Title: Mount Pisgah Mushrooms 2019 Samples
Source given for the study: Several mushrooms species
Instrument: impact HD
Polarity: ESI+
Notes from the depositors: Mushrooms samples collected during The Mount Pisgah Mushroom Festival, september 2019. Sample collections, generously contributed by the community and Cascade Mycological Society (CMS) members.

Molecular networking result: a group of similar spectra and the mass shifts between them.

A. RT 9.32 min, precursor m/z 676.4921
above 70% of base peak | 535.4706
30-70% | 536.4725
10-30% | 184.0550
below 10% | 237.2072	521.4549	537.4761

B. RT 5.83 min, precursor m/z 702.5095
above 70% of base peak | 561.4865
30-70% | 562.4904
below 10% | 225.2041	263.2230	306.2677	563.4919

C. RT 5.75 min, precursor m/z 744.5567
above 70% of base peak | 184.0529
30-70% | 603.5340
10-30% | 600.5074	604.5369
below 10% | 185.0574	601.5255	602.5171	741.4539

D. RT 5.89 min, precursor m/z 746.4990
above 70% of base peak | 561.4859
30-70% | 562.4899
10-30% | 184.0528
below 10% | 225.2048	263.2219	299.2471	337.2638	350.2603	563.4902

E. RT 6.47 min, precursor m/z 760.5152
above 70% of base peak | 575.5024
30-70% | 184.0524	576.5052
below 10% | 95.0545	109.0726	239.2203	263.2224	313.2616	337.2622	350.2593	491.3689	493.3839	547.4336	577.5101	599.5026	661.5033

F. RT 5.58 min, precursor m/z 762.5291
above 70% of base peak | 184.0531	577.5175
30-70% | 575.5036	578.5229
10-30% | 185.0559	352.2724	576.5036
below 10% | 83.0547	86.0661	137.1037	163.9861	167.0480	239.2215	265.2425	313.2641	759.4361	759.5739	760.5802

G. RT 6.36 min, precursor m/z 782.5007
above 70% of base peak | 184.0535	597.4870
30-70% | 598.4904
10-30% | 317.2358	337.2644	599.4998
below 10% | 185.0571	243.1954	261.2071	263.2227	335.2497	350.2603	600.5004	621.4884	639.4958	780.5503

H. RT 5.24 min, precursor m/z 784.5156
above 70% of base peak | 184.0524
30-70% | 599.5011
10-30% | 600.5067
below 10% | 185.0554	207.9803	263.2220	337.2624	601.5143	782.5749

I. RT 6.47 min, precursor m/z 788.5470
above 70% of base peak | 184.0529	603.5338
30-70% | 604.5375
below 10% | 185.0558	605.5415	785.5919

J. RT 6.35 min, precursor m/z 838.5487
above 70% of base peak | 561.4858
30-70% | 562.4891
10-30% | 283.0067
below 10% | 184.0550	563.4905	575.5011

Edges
I = H +H4 (4.0314)
H = G +H2 (2.0148)
H = E +C2 (24.0004)
I = D +C3H6 (42.0480)
I = C +CO2 (43.9903)
I = F +C2H2 (26.0179)
D = B +CO2 (43.9894)
J = D +C3H8O3 (92.0497)
B = A +C2H2 (26.0174)

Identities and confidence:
H: Level 3: PS 36:4 | C42H74NO10P | [M+H]+.
I: [M+H]+ of PS 36:2, C42H78NO10P (rule-based lipid annotation).
G: phosphatidylserine; PS 36:5; C42H72NO10P; [M+H]+.
E: PS 34:2, C40H74NO10P, [M+H]+; phosphatidylserine by its class-specific fragments.
D: Fragments are those of a phosphatidylserine. Mass fits PS 33:2, C39H72NO10P, as [M+H]+.
C: Lipid: PE 36:2 (C41H78NO8P, [M+H]+).
F: Fragment formulas: 577.5175 C37H69O4+, 575.5036 C37H67O4+. Lipid: PS 34:1 (C40H76NO10P, [M+H]+).
B: Level 3: PE 33:2 | C38H72NO8P | [M+H]+. Only the total of carbons and double bonds is known.
J: [M+NH4]+ of PI 33:2, C42H77O13P (rule-based lipid annotation).
A: PE 31:1, C36H70NO8P, [M+H]+; phosphatidylethanolamine by its class-specific fragments.
